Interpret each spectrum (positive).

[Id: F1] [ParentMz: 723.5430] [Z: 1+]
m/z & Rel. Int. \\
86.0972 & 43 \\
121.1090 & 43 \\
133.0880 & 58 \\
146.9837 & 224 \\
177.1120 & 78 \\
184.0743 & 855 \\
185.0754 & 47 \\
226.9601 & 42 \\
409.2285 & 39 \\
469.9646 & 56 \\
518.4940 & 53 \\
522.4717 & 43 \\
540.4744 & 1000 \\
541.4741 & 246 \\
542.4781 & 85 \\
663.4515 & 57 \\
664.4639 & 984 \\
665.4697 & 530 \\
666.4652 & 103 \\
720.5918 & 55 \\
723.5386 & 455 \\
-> Likely formula C39H77N2O6P ([M+Na]+, ion C39H77N2NaO6P+). Class: Sphingolipids. Elutes at 561 s.
Peak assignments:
  723.5386 = C39H77N2NaO6P+ precursor
  665.4697 = C35H67N2NaO6P+ (C4H10 lost)
  522.4717 = C36H60NO+
  146.9837 = C2H5NaO4P+
  86.0972 = C5H12N+

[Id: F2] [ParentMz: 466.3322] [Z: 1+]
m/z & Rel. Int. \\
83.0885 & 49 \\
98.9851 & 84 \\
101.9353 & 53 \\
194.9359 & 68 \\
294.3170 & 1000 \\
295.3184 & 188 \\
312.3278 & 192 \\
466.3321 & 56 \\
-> Likely formula C23H48NO6P ([M+H]+, ion C23H49NO6P+). Elutes at 432 s.
Peak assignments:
  466.3321 = C23H49NO6P+ precursor
  312.3278 = C20H42NO+
  294.3170 = C20H40N+
  98.9851 = H4O4P+
Possible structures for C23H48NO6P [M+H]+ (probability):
  9% CCCCCCCCC=CCCCCCCCCNCCOP(=O)(O)OCC(O)CO (in silico)
  91% something else

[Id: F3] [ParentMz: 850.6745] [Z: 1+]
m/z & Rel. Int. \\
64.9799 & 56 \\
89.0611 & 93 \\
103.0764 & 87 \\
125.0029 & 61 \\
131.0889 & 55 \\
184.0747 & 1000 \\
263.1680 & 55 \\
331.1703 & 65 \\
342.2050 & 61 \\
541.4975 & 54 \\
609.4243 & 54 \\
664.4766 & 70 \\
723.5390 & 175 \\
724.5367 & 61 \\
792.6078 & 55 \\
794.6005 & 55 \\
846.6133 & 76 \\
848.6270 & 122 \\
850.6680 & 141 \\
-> ether phosphatidylcholine; PC O-42:5; C50H92NO7P; [M+H]+. Only the total of carbons and double bonds is known. Elutes at 574 s.
Peak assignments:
  850.6680 = C50H93NO7P+ precursor
  724.5367 = C41H75NO7P+
  723.5390 = C42H76O7P+
  664.4766 = C38H67NO6P+
  342.2050 = C14H33NO6P+
  184.0747 = C5H15NO4P+
  103.0764 = C5H11O2+

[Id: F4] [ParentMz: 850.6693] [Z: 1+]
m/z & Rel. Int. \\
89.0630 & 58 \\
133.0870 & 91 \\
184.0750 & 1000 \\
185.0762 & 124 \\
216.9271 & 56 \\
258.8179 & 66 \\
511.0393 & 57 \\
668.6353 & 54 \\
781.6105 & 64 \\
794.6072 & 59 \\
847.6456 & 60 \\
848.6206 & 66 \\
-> Level 3: PC O-42:5 | C50H92NO7P | [M+H]+. Sum composition; the individual chains are not resolved. Elutes at 548 s.
Peak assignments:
  794.6072 = C46H85NO7P+ (C4H8 lost)
  184.0750 = C5H15NO4P+

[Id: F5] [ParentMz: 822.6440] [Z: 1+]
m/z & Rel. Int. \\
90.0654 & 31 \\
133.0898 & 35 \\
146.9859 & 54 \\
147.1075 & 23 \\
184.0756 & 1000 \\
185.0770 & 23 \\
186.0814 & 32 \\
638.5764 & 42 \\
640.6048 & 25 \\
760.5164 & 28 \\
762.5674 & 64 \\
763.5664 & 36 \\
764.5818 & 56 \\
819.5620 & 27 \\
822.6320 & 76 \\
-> Likely formula C48H88NO7P ([M+H]+, ion C48H89NO7P+). Elutes at 523 s.
Peak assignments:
  184.0756 = C5H15NO4P+
  146.9859 = C4H4O4P+

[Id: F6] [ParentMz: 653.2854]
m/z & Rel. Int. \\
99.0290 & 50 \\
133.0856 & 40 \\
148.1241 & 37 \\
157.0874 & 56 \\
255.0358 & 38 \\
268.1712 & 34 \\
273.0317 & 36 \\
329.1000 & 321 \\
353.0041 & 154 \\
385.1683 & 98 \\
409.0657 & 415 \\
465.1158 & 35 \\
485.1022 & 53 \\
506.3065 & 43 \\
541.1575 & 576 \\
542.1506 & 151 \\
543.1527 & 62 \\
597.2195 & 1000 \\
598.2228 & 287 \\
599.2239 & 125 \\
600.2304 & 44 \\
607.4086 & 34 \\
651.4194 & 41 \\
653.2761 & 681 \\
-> Not annotated. Elutes at 531 s.

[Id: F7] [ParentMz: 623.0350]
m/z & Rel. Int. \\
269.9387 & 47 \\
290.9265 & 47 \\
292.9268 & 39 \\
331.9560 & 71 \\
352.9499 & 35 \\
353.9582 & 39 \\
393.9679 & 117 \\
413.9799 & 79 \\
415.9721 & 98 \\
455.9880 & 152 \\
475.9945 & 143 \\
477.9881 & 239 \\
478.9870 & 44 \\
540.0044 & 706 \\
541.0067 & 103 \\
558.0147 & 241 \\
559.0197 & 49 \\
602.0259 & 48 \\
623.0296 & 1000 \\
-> No annotation. Elutes at 623 s.

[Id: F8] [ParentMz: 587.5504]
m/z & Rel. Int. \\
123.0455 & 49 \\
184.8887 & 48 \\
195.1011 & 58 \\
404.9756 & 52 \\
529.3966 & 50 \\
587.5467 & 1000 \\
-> No confident match or formula. Elutes at 582 s.

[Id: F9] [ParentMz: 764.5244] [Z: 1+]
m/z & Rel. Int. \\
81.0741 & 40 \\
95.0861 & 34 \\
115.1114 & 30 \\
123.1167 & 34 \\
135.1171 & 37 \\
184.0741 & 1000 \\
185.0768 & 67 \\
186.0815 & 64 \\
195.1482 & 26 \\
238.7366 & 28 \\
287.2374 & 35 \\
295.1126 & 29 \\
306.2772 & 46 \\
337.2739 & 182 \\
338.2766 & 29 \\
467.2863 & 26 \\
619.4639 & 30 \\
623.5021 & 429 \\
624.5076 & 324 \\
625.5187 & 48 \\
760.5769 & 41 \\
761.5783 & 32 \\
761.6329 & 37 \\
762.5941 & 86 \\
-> Composition C43H75NO8P+; not identified further. Elutes at 596 s.
Peak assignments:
  337.2739 = C21H37O3+
  184.0741 = C5H15NO4P+

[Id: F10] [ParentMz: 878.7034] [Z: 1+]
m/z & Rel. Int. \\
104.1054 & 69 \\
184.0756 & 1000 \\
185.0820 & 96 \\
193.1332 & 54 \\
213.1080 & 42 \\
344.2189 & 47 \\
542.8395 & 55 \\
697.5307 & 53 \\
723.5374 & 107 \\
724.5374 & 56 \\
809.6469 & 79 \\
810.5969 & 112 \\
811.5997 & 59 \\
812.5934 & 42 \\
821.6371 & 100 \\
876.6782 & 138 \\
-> [M+H]+ of PC O-44:5, C52H96NO7P (rule-based lipid annotation). Elutes at 567 s.
Peak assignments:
  809.6469 = C48H90O7P+ (C4H7N lost)
  724.5374 = C41H75NO7P+
  723.5374 = C42H76O7P+
  185.0820 = C9H13O4+
  184.0756 = C5H15NO4P+

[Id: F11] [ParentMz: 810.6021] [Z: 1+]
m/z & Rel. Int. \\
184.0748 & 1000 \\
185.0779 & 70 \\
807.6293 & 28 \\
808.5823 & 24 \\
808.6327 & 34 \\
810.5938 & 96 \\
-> Level 3: PC 38:4 | C46H84NO8P | [M+H]+. Elutes at 578 s.
Peak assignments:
  184.0748 = C5H15NO4P+

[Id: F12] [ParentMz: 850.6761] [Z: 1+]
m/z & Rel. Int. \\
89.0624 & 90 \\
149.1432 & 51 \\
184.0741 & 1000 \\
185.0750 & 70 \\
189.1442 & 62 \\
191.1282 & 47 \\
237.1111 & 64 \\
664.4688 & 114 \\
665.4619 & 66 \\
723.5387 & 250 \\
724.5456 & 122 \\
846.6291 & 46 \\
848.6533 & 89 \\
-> [M+H]+ of PC O-42:5, C50H92NO7P (rule-based lipid annotation). Elutes at 567 s.
Peak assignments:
  724.5456 = C42H77O7P+•
  723.5387 = C42H76O7P+
  665.4619 = C38H66O7P+
  191.1282 = C9H19O4+
  184.0741 = C5H15NO4P+

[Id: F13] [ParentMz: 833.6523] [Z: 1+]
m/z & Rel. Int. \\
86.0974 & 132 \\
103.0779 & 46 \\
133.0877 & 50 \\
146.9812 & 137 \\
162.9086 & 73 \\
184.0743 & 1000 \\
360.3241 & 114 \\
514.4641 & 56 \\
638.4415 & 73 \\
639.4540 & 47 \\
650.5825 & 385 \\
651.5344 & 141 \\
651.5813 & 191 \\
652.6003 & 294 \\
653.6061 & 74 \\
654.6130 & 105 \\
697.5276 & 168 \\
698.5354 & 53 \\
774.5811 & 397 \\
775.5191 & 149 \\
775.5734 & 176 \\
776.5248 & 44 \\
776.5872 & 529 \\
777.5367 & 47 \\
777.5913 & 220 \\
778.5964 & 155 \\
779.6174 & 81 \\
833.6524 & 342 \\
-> Composition C47H91N2NaO6P+; not identified further. Class: Sphingolipids. Elutes at 554 s.
Peak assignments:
  833.6524 = C47H91N2NaO6P+ precursor
  776.5872 = C43H82N2NaO6P+•
  775.5734 = C43H81N2NaO6P+ (C4H10 lost)
  774.5811 = C44H82NNaO6P+ (C3H9N lost)
  697.5276 = C37H75N2NaO6P+
  360.3241 = C22H43NNaO+
  86.0974 = C5H12N+

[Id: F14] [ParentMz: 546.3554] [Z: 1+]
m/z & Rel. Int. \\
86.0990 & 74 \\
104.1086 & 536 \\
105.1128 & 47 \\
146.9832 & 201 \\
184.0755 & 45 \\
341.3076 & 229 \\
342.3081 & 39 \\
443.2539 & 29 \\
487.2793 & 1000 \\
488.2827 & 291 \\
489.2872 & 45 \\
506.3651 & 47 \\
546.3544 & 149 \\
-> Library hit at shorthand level: LPC 18:0 | C26H54NO7P | [M+Na]+. Elutes at 426 s.
Peak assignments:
  546.3544 = C26H54NNaO7P+ precursor
  341.3076 = C21H41O3+
  146.9832 = C2H5NaO4P+
  104.1086 = C5H14NO+

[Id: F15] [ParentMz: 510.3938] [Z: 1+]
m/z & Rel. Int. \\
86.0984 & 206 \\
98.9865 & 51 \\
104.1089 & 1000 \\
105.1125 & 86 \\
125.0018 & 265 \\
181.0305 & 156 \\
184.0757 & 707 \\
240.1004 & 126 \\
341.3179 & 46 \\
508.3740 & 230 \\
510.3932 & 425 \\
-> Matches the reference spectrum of LPC O-18:0: C26H56NO6P, ion [M+H]+. Elutes at 437 s.
Peak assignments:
  510.3932 = C26H57NO6P+ precursor
  240.1004 = C8H19NO5P+
  184.0757 = C5H15NO4P+

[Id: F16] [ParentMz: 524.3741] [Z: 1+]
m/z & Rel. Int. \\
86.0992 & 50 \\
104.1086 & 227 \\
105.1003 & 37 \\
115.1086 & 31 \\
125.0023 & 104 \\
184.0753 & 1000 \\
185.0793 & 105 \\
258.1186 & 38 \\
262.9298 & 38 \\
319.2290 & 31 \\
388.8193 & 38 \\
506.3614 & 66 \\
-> Lipid: LPC 18:0 (C26H54NO7P, [M+H]+). Elutes at 434 s.
Peak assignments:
  506.3614 = C26H53NO6P+ (H2O lost)
  184.0753 = C5H15NO4P+
  104.1086 = C5H14NO+

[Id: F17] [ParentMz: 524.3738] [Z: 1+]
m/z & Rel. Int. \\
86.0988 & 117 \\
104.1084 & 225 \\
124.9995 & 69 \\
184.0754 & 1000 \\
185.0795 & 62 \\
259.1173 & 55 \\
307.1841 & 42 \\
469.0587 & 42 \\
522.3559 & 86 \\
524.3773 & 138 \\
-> [M+H]+ of LPC 18:0, C26H54NO7P (rule-based lipid annotation). Branching and the place of the chain on the backbone are not determined. Elutes at 436 s.
Peak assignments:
  524.3773 = C26H55NO7P+ precursor
  184.0754 = C5H15NO4P+
  104.1084 = C5H14NO+

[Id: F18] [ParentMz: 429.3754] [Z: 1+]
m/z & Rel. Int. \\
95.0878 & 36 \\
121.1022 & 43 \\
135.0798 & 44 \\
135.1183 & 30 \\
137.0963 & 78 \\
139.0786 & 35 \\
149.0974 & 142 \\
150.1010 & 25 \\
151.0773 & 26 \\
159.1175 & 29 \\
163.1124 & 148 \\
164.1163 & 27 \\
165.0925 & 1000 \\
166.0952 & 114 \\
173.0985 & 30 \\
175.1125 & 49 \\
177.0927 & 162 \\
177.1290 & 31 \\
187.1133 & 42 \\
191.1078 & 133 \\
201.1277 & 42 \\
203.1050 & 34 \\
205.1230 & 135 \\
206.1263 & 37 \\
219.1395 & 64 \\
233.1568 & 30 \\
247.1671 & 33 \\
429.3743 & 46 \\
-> Composition C29H49O2+; not identified further. Elutes at 607 s.
Peak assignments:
  429.3743 = C29H49O2+ precursor
  219.1395 = C14H19O2+
  205.1230 = C13H17O2+
  201.1277 = C14H17O+
  191.1078 = C12H15O2+
  187.1133 = C13H15O+
  177.0927 = C11H13O2+
  175.1125 = C12H15O+
  165.0925 = C10H13O2+
  163.1124 = C11H15O+
  149.0974 = C10H13O+
  137.0963 = C9H13O+
  121.1022 = C9H13+
Possible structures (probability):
  12% Cc1c(C)c2c(c(C)c1O)C=CC(C)(CCCC(C)CCCC(C)CCCC(C)C)O2 as [M+H]+
  9% Tocopherylquinone, CC1=C(C)C(=O)C(CCC(C)(O)CCCC(C)CCCC(C)CCCC(C)C)=C(C)C1=O as [M+H-H2O]+
  4% Cc1c(C)c2c(c(C)c1O)CCC(C)(CCCC(C)CCCC(C)CCCC(C)(C)O)O2 as [M+H-H2O]+
  3% 13-hydroxy-alpha-tocopherol, Cc1c(C)c2c(c(C)c1O)CCC(C)(CCCC(C)CCCC(C)CCCC(C)CO)O2 as [M+H-H2O]+
  72% something else

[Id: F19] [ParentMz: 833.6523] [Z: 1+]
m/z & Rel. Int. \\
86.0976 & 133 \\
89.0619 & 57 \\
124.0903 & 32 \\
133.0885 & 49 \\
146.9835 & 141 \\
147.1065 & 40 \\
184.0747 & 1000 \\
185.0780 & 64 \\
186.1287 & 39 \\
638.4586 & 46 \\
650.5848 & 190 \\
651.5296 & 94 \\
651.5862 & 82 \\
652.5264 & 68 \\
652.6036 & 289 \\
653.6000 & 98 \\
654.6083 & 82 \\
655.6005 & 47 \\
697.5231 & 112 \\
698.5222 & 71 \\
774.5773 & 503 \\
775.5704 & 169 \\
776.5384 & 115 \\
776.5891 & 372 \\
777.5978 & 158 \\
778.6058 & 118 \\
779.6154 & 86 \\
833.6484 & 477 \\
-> Composition C47H91N2NaO6P+; not identified further. Elutes at 549 s.
Peak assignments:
  833.6484 = C47H91N2NaO6P+ precursor
  777.5978 = C43H83N2NaO6P+ (C4H8 lost)
  776.5891 = C43H82N2NaO6P+•
  146.9835 = C2H5NaO4P+
  86.0976 = C5H12N+

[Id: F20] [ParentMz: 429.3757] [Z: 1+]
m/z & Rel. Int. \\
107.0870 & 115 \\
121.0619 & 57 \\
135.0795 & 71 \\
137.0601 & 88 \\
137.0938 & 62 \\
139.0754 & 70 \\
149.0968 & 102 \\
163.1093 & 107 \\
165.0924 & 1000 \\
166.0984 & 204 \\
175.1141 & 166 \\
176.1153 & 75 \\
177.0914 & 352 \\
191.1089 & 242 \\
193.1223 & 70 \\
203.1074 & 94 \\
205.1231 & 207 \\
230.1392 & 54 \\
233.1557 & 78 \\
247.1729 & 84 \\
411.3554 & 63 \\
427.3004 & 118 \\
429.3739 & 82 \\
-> Composition C29H49O2+; not identified further. Class: Prenol lipids. Elutes at 601 s.
Peak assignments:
  429.3739 = C29H49O2+ precursor
  233.1557 = C15H21O2+
  205.1231 = C13H17O2+
  203.1074 = C13H15O2+
  191.1089 = C12H15O2+
  177.0914 = C11H13O2+
  175.1141 = C12H15O+
  165.0924 = C10H13O2+
  149.0968 = C10H13O+
  139.0754 = C8H11O2+
  137.0601 = C8H9O2+
  107.0870 = C8H11+
Possible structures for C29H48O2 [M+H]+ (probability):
  26% Cc1c(C)c2c(c(C)c1O)CCC(C)(C=CCC(C)CCCC(C)CCCC(C)C)O2
  74% something else

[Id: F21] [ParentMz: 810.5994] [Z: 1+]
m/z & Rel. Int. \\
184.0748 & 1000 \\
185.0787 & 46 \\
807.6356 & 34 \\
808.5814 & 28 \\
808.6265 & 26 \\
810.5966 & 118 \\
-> Likely formula C46H84NO8P ([M+H]+, ion C46H85NO8P+). Elutes at 579 s.
Peak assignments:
  184.0748 = C5H15NO4P+

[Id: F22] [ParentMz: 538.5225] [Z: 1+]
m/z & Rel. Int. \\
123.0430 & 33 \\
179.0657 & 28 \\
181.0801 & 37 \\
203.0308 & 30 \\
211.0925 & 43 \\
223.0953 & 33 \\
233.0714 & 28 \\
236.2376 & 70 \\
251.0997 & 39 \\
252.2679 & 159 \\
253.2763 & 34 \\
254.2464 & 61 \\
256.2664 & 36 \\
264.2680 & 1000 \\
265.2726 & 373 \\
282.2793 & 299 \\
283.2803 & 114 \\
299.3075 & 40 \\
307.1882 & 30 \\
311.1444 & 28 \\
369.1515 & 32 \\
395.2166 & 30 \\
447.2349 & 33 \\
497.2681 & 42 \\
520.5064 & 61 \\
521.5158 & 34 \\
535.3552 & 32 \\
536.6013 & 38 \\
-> Cer 18:1;O2/16:0, C34H67NO3, [M+H]+; ceramide by its class-specific fragments. Elutes at 647 s.
Peak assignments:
  236.2376 = C16H30N+

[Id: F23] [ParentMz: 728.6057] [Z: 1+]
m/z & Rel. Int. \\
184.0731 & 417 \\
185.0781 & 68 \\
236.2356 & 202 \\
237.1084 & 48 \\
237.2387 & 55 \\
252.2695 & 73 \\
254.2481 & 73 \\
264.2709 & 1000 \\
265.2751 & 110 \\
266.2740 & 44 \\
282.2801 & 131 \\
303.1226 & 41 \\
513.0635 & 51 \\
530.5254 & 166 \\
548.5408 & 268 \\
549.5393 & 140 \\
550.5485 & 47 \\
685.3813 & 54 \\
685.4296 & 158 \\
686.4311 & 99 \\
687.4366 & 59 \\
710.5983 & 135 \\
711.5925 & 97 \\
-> Lipid: HexCer 18:1;O2/18:0 (C42H81NO8, [M+H]+). Double-bond positions are not determined. Elutes at 625 s.
Peak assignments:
  710.5983 = C42H80NO7+ (H2O lost)
  548.5408 = C36H70NO2+
  282.2801 = C18H36NO+
  264.2709 = C18H34N+
  254.2481 = C16H32NO+
  252.2695 = C17H34N+

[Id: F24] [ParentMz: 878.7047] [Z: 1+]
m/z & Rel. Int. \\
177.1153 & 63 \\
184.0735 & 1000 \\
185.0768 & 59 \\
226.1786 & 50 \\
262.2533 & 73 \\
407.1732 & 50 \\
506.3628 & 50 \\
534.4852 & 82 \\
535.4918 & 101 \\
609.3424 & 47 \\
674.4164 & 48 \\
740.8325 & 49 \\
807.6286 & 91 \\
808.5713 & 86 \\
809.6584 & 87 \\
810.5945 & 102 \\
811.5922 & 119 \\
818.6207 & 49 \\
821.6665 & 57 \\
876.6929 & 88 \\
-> [M+H]+ of PC O-44:5, C52H96NO7P (rule-based lipid annotation). Elutes at 532 s.
Peak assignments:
  807.6286 = C48H88O7P+ (C4H9N lost)
  506.3628 = C26H53NO6P+
  262.2533 = C18H32N+
  184.0735 = C5H15NO4P+

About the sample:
Organism or sample type: Homo sapiens
Acquired on: maXis
Sample: material: blood serum; clinical group: inflammatory bowel disease
Project: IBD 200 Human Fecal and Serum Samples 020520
Keywords: human, fecal, IBD
